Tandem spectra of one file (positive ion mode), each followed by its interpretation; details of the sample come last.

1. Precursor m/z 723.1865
[441.091,999]
[381.070,492]
[399.081,455]
[261.028,393]
[321.050,367]
[279.038,189] "C6H15O10S+"
[351.060,133]
[291.040,121]
[333.051,63]
[240.023,58]
[243.019,43]
[381.116,33]
[219.018,32]
[215.157,31]
-> Formula C23H38N4O20S ([M+H]+), rings plus double bonds: 7. No structure assigned. RT = 1.9 min

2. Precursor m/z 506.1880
[326.123,999] "C15H20NO7+"
[308.113,415] "C15H18NO6+"
[164.071,413] "C9H10NO2+"
[344.134,311] "C15H22NO8+"
[146.060,263] "C9H8NO+"
[506.185,257] "precursor"
[290.103,124]
[488.176,111] "C21H30NO12+ (loss of H2O)"
[85.029,100] "C4H5O2+"
[182.082,51] "C9H12NO3+"
[127.039,48] "C6H7O3+"
[97.029,41] "C5H5O2+"
[147.044,37]
[165.055,32]
-> Ion formula C21H32NO13+; adduct and structure open. Confidence 0.99. RT = 1.9 min

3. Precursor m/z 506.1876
[326.123,999] "C15H20NO7+"
[308.113,488] "C15H18NO6+"
[164.071,351] "C9H10NO2+"
[344.134,263] "C15H22NO8+"
[506.187,252] "precursor"
[146.060,214] "C9H8NO+"
[290.102,125]
[85.029,90] "C4H5O2+"
[127.039,88] "C6H7O3+"
[488.176,87] "C21H30NO12+ (loss of H2O)"
[145.049,53] "C6H9O4+"
[182.081,53] "C9H12NO3+"
[336.068,53]
[336.102,40]
-> C21H32NO13+; most likely C21H31NO13 as [M+H]+. No structure assigned. Confidence 0.94. RT = 2.2 min

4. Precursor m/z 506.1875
[326.123,999] "C15H20NO7+"
[308.113,295] "C15H18NO6+"
[146.060,278] "C9H8NO+"
[344.133,239] "C15H22NO8+"
[164.071,230] "C9H10NO2+"
[506.186,216] "precursor"
[290.103,120]
[85.029,86] "C4H5O2+"
[336.171,74]
[488.176,72] "C21H30NO12+ (loss of H2O)"
[127.039,37]
[319.663,30]
[468.827,30]
[140.925,30]
-> C21H32NO13+; most likely C21H31NO13 as [M+H]+. No structure assigned. Confidence 0.94. RT = 2.4 min

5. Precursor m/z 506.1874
[326.123,999] "C15H20NO7+"
[308.112,307] "C15H18NO6+"
[344.134,303] "C15H22NO8+"
[146.060,261] "C9H8NO+"
[164.070,225] "C9H10NO2+"
[506.187,201] "precursor"
[290.103,101]
[488.177,84] "C21H30NO12+ (loss of H2O)"
[85.029,76] "C4H5O2+"
[336.143,53] "C17H22NO6+"
[127.039,45] "C6H7O3+"
[336.192,35]
[291.932,29]
[99.912,26]
-> C21H32NO13+; most likely C21H31NO13 as [M+H]+. No structure assigned. Confidence 0.94. RT = 2.4 min

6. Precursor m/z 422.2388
[225.148,999] "C13H21O3+"
[207.138,141] "C13H19O2+"
[189.128,107] "C13H17O+"
[147.117,100] "C11H15+"
[85.029,90] "C4H5O2+"
[149.097,83] "C10H13O+"
[83.050,80] "C5H7O+"
[165.128,67] "C11H17O+"
[125.097,66] "C8H13O+"
[336.064,64]
[107.086,58] "C8H11+"
[123.081,58] "C8H11O+"
[387.204,46]
[145.050,45] "C6H9O4+"
-> C19H36NO9+; most likely C19H32O9 as [M+NH4]+. No structure assigned. Confidence 0.95. RT = 2.9 min

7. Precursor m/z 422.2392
[225.148,999] "C13H21O3+"
[153.091,295] "C9H13O2+"
[243.159,174] "C13H23O4+"
[169.122,172] "C10H17O2+"
[163.112,170] "C11H15O+"
[207.138,144] "C13H19O2+"
[95.050,140] "C6H7O+"
[189.127,138] "C13H17O+"
[85.029,88] "C4H5O2+"
[123.081,70] "C8H11O+"
[83.050,65] "C5H7O+"
[165.127,63] "C11H17O+"
[149.096,60] "C10H13O+"
[147.117,56] "C11H15+"
-> C19H36NO9+; most likely C19H32O9 as [M+NH4]+. No structure assigned. Confidence 0.93. RT = 3.3 min

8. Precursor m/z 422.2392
[225.148,999] "C13H21O3+"
[243.159,244] "C13H23O4+"
[153.091,200] "C9H13O2+"
[207.138,176] "C13H19O2+"
[169.122,166] "C10H17O2+"
[95.050,156] "C6H7O+"
[163.112,135] "C11H15O+"
[189.127,135] "C13H17O+"
[336.063,95]
[336.100,78]
[121.101,75] "C9H13+"
[99.045,71] "C5H7O2+"
[85.029,70] "C4H5O2+"
[83.050,66] "C5H7O+"
-> C19H36NO9+; most likely C19H32O9 as [M+NH4]+. No structure assigned. Confidence 0.93. RT = 3.3 min

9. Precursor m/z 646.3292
[97.065,999] "C6H9O+"
[85.029,578] "C4H5O2+"
[95.050,491] "C6H7O+"
[273.133,182] "C13H21O6+"
[113.060,177] "C6H9O2+"
[145.086,127] "C7H13O3+"
[99.045,113] "C5H7O2+"
[69.034,87] "C4H5O+"
[129.055,86] "C6H9O3+"
[241.108,67] "C12H17O5+"
[336.044,64]
[223.098,62] "C12H15O4+"
[59.050,55] "C3H7O+"
[85.065,54] "C5H9O+"
-> C27H52NO16+; most likely C27H48O16 as [M+NH4]+. No structure assigned. Class: Organooxygen compounds. Confidence 0.98. RT = 3.4 min.
Ranked candidates for C27H48O16 [M+NH4]+: COC1CC(O)OC(C)C1OC1CC(OC)C(OC2OC(C)C(OC3OC(CO)C(O)C(O)C3O)C(OC)C2O)C(C)O1 (38%); something else (62%)

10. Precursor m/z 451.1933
[182.081,999] "C9H12NO3+"
[140.071,742] "C7H10NO2+"
[85.029,655] "C4H5O2+"
[206.081,594] "C11H12NO3+"
[145.050,516] "C6H9O4+"
[302.123,397] "C13H20NO7+"
[73.029,368] "C3H5O2+"
[127.039,295] "C6H7O3+"
[163.060,219] "C6H11O5+"
[97.029,197] "C5H5O2+"
[248.092,181] "C13H14NO4+"
[284.112,140] "C13H18NO6+"
[236.092,120] "C12H14NO4+"
[266.102,77]
-> C18H31N2O11+; most likely C18H27NO11 as [M+NH4]+. No structure assigned. Confidence 0.96. RT = 3.5 min

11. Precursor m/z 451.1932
[182.081,999] "C9H12NO3+"
[140.071,725] "C7H10NO2+"
[85.029,662] "C4H5O2+"
[206.081,572] "C11H12NO3+"
[145.050,541] "C6H9O4+"
[73.029,379] "C3H5O2+"
[302.124,346] "C13H20NO7+"
[127.039,282] "C6H7O3+"
[163.060,226] "C6H11O5+"
[97.029,203] "C5H5O2+"
[248.092,169] "C13H14NO4+"
[284.113,147] "C13H18NO6+"
[236.092,99] "C12H14NO4+"
[115.039,85] "C5H7O3+"
-> C18H31N2O11+; most likely C18H27NO11 as [M+NH4]+. No structure assigned. Confidence 0.96. RT = 3.5 min

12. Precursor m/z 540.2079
[326.123,999] "C15H20NO7+"
[179.070,882] "C10H11O3+"
[308.113,748] "C15H18NO6+"
[474.176,591] "C24H28NO9+ (loss of CH6O3)"
[137.060,545] "C8H9O2+"
[147.044,520] "C9H7O2+"
[492.187,489] "C24H30NO10+ (loss of CH4O2)"
[504.186,395] "C25H30NO10+ (loss of 2 H2O)"
[146.060,334] "C9H8NO+"
[164.071,266] "C9H10NO2+"
[540.205,136] "precursor"
[197.081,110] "C10H13O4+"
[522.193,97]
[290.104,79] "C15H16NO5+"
-> Ion formula C25H34NO12+; adduct and structure open. Confidence 0.98. RT = 3.6 min

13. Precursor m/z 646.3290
[97.065,999] "C6H9O+"
[95.050,431] "C6H7O+"
[85.029,423] "C4H5O2+"
[273.133,253] "C13H21O6+"
[113.060,215] "C6H9O2+"
[145.086,166] "C7H13O3+"
[336.033,106] "C11H12O12+•"
[335.999,106]
[199.097,72] "C10H15O4+"
[336.101,70] "C23H14NO2+"
[261.041,68] "C13H9O6+"
[87.045,64] "C4H7O2+"
[341.741,64]
[187.000,60]
-> C27H52NO16+; most likely C27H48O16 as [M+NH4]+. No structure assigned. Confidence 0.96. RT = 3.7 min.
Ranked candidates for C27H48O16 [M+NH4]+: COC1CC(O)OC(C)C1OC1CC(OC)C(OC2OC(C)C(OC3OC(CO)C(O)C(O)C3O)C(OC)C2O)C(C)O1 (38%); something else (62%)

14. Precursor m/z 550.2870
[189.127,999] "C13H17O+"
[207.138,508] "C13H19O2+"
[123.117,313] "C9H15+"
[85.029,298] "C4H5O2+"
[147.117,201] "C11H15+"
[129.055,114] "C6H9O3+"
[145.101,110] "C11H13+"
[225.148,103] "C13H21O3+"
[71.050,96] "C4H7O+"
[147.065,53] "C6H11O4+"
[171.117,44] "C13H15+"
[119.086,31]
[133.065,29]
[335.184,26]
-> C25H44NO12+; most likely C25H40O12 as [M+NH4]+. No structure assigned. Confidence 0.95. RT = 3.7 min

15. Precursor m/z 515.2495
[207.138,999] "C13H19O2+"
[123.117,789] "C9H15+"
[85.029,687] "C4H5O2+"
[225.148,522] "C13H21O3+"
[129.055,315] "C6H9O3+"
[189.127,313] "C13H17O+"
[71.050,186] "C4H7O+"
[127.039,116] "C6H7O3+"
[83.050,112] "C5H7O+"
[111.044,108] "C6H7O2+"
[147.117,101] "C11H15+"
[145.101,101] "C11H13+"
[335.185,89] "C19H27O5+"
[353.196,84] "C19H29O6+"
-> Ion formula C25H39O11+; adduct and structure open. Confidence 0.99. RT = 3.7 min

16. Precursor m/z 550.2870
[189.127,999] "C13H17O+"
[207.138,501] "C13H19O2+"
[85.029,294] "C4H5O2+"
[123.117,271] "C9H15+"
[147.117,188] "C11H15+"
[145.101,129] "C11H13+"
[129.055,127] "C6H9O3+"
[225.148,95] "C13H21O3+"
[71.050,80] "C4H7O+"
[147.065,55] "C6H11O4+"
[171.117,41] "C13H15+"
[119.086,35]
[133.065,35]
[335.184,24]
-> C25H44NO12+; most likely C25H40O12 as [M+NH4]+. No structure assigned. Confidence 0.95. RT = 3.7 min

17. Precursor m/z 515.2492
[207.138,999] "C13H19O2+"
[123.117,742] "C9H15+"
[85.029,675] "C4H5O2+"
[225.148,541] "C13H21O3+"
[129.055,323] "C6H9O3+"
[189.127,294] "C13H17O+"
[71.050,189] "C4H7O+"
[83.050,132] "C5H7O+"
[127.039,123] "C6H7O3+"
[147.116,106] "C11H15+"
[515.248,100] "precursor"
[335.185,98] "C19H27O5+"
[111.045,94] "C6H7O2+"
[145.101,78] "C11H13+"
-> Ion formula C25H39O11+; adduct and structure open. Confidence 0.99. RT = 3.7 min

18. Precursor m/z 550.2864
[189.127,999] "C13H17O+"
[207.138,454] "C13H19O2+"
[85.029,255] "C4H5O2+"
[123.117,245] "C9H15+"
[147.117,187] "C11H15+"
[129.055,146] "C6H9O3+"
[145.101,108] "C11H13+"
[71.050,97] "C4H7O+"
[225.149,77] "C13H21O3+"
[133.065,41] "C9H9O+"
[171.117,35]
[335.187,33]
[119.086,32]
[147.066,31]
-> C25H44NO12+; most likely C25H40O12 as [M+NH4]+. No structure assigned. Confidence 0.95. RT = 3.8 min

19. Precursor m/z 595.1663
[457.113,999] "C23H21O10+"
[379.081,756]
[325.070,745] "C18H13O6+"
[409.092,632]
[427.102,629] "C22H19O9+"
[439.102,489]
[421.092,443]
[337.071,431] "C19H13O6+"
[355.081,357] "C19H15O7+"
[541.134,349] "C27H25O12+ (loss of 3 H2O)"
[481.113,327] "C25H21O10+"
[403.081,310]
[391.081,307]
[559.144,250] "C27H27O13+ (loss of 2 H2O)"
-> [M+H]+ of Vicenin 2 (C27H30O15); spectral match. C1(CO)OC(c2c(O)c(C3OC(CO)C(O)C(O)C3O)c(O)c3c(=O)cc(-c4ccc(O)cc4)oc23)C(O)C(O)C1O. RT = 3.8 min

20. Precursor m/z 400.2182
[145.050,999] "C6H9O4+"
[85.029,978] "C4H5O2+"
[133.050,751] "C5H9O4+"
[73.029,663] "C3H5O2+"
[97.029,563] "C5H5O2+"
[127.039,469] "C6H7O3+"
[115.039,428] "C5H7O3+"
[163.060,407] "C6H11O5+"
[241.071,169]
[259.081,167]
[69.034,134] "C4H5O+"
[223.061,115]
[61.029,92] "C2H5O2+"
[197.118,90] "C11H17O3+"
-> C16H34NO10+; most likely C16H30O10 as [M+NH4]+. No structure assigned. Class: Fatty Acyls. Confidence 1.00. RT = 3.8 min.
Ranked candidates for C16H30O10 [M+NH4]+: CC(C)CCOC1OC(COC2OCC(O)C(O)C2O)C(O)C(O)C1O (10%); CCCCCOC1OC(COC2OCC(O)C(O)C2O)C(O)C(O)C1O (in silico) (8%); something else (82%)

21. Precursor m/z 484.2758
[95.050,999] "C6H7O+"
[145.086,603] "C7H13O3+"
[85.029,533] "C4H5O2+"
[97.065,454] "C6H9O+"
[113.060,430] "C6H9O2+"
[69.034,393] "C4H5O+"
[77.060,83] "C3H9O2+"
[129.055,83] "C6H9O3+"
[99.044,75] "C5H7O2+"
[85.065,46] "C5H9O+"
[125.096,46] "C8H13O+"
[57.034,45] "C3H5O+"
[127.075,44] "C7H11O2+"
[376.377,42]
-> C21H42NO11+; most likely C21H38O11 as [M+NH4]+. No structure assigned. Class: Organooxygen compounds. Confidence 0.99. RT = 3.9 min

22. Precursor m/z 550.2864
[189.127,999] "C13H17O+"
[207.138,354] "C13H19O2+"
[147.117,124] "C11H15+"
[85.029,110] "C4H5O2+"
[145.101,95] "C11H13+"
[129.055,89] "C6H9O3+"
[147.065,45] "C6H11O4+"
[353.196,45] "C19H29O6+"
[71.050,40] "C4H7O+"
[335.185,36]
[171.117,35]
[309.117,24]
[273.096,23]
[119.086,22]
-> C25H44NO12+; most likely C25H40O12 as [M+NH4]+. No structure assigned. Confidence 0.94. RT = 3.9 min

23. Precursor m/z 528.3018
[95.050,999] "C6H7O+"
[145.086,612] "C7H13O3+"
[85.029,456] "C4H5O2+"
[113.060,448] "C6H9O2+"
[97.065,328] "C6H9O+"
[69.034,324] "C4H5O+"
[161.081,118] "C7H13O4+"
[99.045,83] "C5H7O2+"
[143.070,80] "C7H11O3+"
[129.055,79] "C6H9O3+"
[77.060,67] "C3H9O2+"
[85.065,57] "C5H9O+"
[59.050,54] "C3H7O+"
[273.132,53] "C13H21O6+"
-> C23H46NO12+; most likely C23H42O12 as [M+NH4]+. No structure assigned. Confidence 0.99. RT = 3.9 min

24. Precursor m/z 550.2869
[189.127,999] "C13H17O+"
[207.138,133] "C13H19O2+"
[147.117,114] "C11H15+"
[145.101,107] "C11H13+"
[85.029,94] "C4H5O2+"
[129.055,65] "C6H9O3+"
[197.117,55] "C11H17O3+"
[71.050,46] "C4H7O+"
[147.065,39]
[309.118,32]
[171.117,30]
[273.097,26]
[353.195,20]
[133.065,19]
-> C25H44NO12+; most likely C25H40O12 as [M+NH4]+. No structure assigned. Confidence 0.94. RT = 4.0 min

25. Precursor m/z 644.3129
[97.065,999] "C6H9O+"
[85.029,494] "C4H5O2+"
[95.050,424] "C6H7O+"
[113.060,191] "C6H9O2+"
[273.132,112] "C13H21O6+"
[99.044,109] "C5H7O2+"
[161.081,78] "C7H13O4+"
[69.034,77] "C4H5O+"
[145.086,72] "C7H13O3+"
[129.055,69] "C6H9O3+"
[111.044,69] "C6H7O2+"
[199.096,62] "C10H15O4+"
[223.096,53] "C12H15O4+"
[143.070,51] "C7H11O3+"
-> C27H50NO16+; most likely C27H46O16 as [M+NH4]+. No structure assigned. Confidence 0.99. RT = 4.0 min

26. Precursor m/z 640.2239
[146.060,999] "C9H8NO+"
[622.213,685] "C29H36NO14+ (loss of H2O)"
[308.113,649] "C15H18NO6+"
[604.202,563] "C29H34NO13+ (loss of 2 H2O)"
[164.071,410] "C9H10NO2+"
[290.102,359] "C15H16NO5+"
[640.223,334] "precursor"
[586.192,141] "C29H32NO12+ (loss of 3 H2O)"
[107.049,118] "C7H7O+"
[460.161,101] "C23H26NO9+"
[127.039,86] "C6H7O3+"
[442.150,75] "C23H24NO8+"
[326.124,63] "C15H20NO7+"
[97.029,47] "C5H5O2+"
-> Ion formula C29H38NO15+; adduct and structure open. Confidence 0.97. RT = 4.0 min

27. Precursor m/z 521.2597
[209.154,999] "C13H21O2+"
[191.143,497] "C13H19O+"
[163.148,128] "C12H19+"
[149.097,124] "C10H13O+"
[173.133,118] "C13H17+"
[95.086,107] "C7H11+"
[368.725,70]
[496.692,67]
[133.103,64]
[121.102,63] "C9H13+"
[107.086,62] "C8H11+"
[213.038,61]
-> C24H41O12+; most likely C24H40O12 as [M+H]+. No structure assigned. Confidence 0.91. RT = 4.0 min

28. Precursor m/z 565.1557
[409.092,999]
[427.103,955] "C22H19O9+"
[391.081,584]
[511.122,579] "C26H23O11+ (loss of 3 H2O)"
[379.081,508]
[481.113,366] "C25H21O10+ (loss of CH8O4)"
[325.070,257] "C18H13O6+"
[529.136,255] "C26H25O12+ (loss of 2 H2O)"
[349.071,217]
[499.125,186] "C25H23O11+ (loss of CH6O3)"
[493.115,185] "C26H21O10+ (loss of H8O4)"
[433.091,180] "C24H17O8+"
[337.071,134] "C19H13O6+"
[463.101,133] "C25H19O9+"
-> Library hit: Isoschaftoside; C26H28O14; [M+H]+; O=c1cc(-c2ccc(O)cc2)oc2c(C3OC(CO)C(O)C(O)C3O)c(O)c(C3OCC(O)C(O)C3O)c(O)c12. Could also be Schaftoside (O=c1cc(-c2ccc(O)cc2)oc2c(C3OCC(O)C(O)C3O)c(O)c(C3OC(CO)C(O)C(O)C3O)c(O)c12). RT = 4.0 min

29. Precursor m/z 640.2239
[146.060,999] "C9H8NO+"
[622.214,686] "C29H36NO14+ (loss of H2O)"
[308.113,623] "C15H18NO6+"
[604.202,616] "C29H34NO13+ (loss of 2 H2O)"
[164.071,405] "C9H10NO2+"
[640.223,387] "precursor"
[290.103,309] "C15H16NO5+"
[586.193,164] "C29H32NO12+ (loss of 3 H2O)"
[442.149,118] "C23H24NO8+"
[127.039,87] "C6H7O3+"
[107.050,80] "C7H7O+"
[97.029,75] "C5H5O2+"
[326.125,72] "C15H20NO7+"
[109.029,66] "C6H5O2+"
-> Ion formula C29H38NO15+; adduct and structure open. Confidence 0.97. RT = 4.0 min

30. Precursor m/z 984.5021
[145.050,999] "C6H9O4+"
[85.029,653] "C4H5O2+"
[283.242,500] "C21H31+"
[163.060,464] "C6H11O5+"
[127.039,371] "C6H7O3+"
[325.112,267] "C12H21O10+"
[97.029,169] "C5H5O2+"
[301.252,152] "C21H33O+"
[133.101,55] "C10H13+"
[91.039,50] "C3H7O3+"
[149.133,49] "C11H17+"
[109.029,47] "C6H5O2+"
[289.092,42] "C12H17O8+"
[187.148,33]
-> C45H78NO22+; most likely C45H74O22 as [M+NH4]+. No structure assigned. Class: Steroids and steroid derivatives. Confidence 0.95. RT = 4.1 min

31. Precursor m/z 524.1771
[146.060,999] "C9H8NO+"
[181.050,915] "C9H9O4+"
[164.071,461] "C9H10NO2+"
[308.113,426] "C15H18NO6+"
[290.102,343] "C15H16NO5+"
[506.164,338] "C24H28NO11+ (loss of H2O)"
[349.725,73]
[109.028,72] "C6H5O2+"
[85.028,65] "C4H5O2+"
[111.062,64]
[110.092,60]
[75.960,56]
-> Best ion formula, uncertain: C24H30NO12+. Confidence 0.80. RT = 4.1 min

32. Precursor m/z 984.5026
[283.242,999] "C21H31+"
[145.049,794] "C6H9O4+"
[85.029,603] "C4H5O2+"
[301.253,367] "C21H33O+"
[163.060,321] "C6H11O5+"
[325.113,311] "C12H21O10+"
[127.039,288] "C6H7O3+"
[97.029,138] "C5H5O2+"
[133.101,71] "C10H13+"
[121.101,54] "C9H13+"
[674.014,53]
[285.256,51]
[91.039,45] "C3H7O3+"
[187.148,39]
-> C45H78NO22+; most likely C45H74O22 as [M+NH4]+. No structure assigned. Class: Steroids and steroid derivatives. Confidence 0.95. RT = 4.2 min

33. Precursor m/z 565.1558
[313.071,999] "C17H13O6+"
[415.102,626] "C21H19O9+"
[337.070,487] "C19H13O6+"
[433.113,447] "C21H21O10+"
[283.060,411] "C16H11O5+"
[397.092,370] "C21H17O8+"
[367.081,344] "C20H15O7+"
[379.081,282]
[73.029,112] "C3H5O2+"
[361.070,48]
[349.071,47]
[565.153,40] "precursor"
[295.060,37]
[323.092,35]
-> C26H29O14+; most likely C26H28O14 as [M+H]+. No structure assigned. Confidence 0.97. RT = 4.2 min.
Ranked candidates for C26H28O14 [M+H]+: O=c1cc(-c2ccc(O)cc2)oc2c(C3OC(CO)C(O)C(O)C3OC3OCC(O)C(O)C3O)c(O)cc(O)c12 (34%); Isovitexin 2''-O-arabinoside, O=c1cc(-c2ccc(O)cc2)oc2cc(O)c(C3OC(CO)C(O)C(O)C3OC3OCC(O)C(O)C3O)c(O)c12 (13%); something else (53%)

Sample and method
Source: Stapelia gigantea
Instrument: Orbitrap Fusion
Setting: botanical garden, adult live plants
Material: leaf
Study: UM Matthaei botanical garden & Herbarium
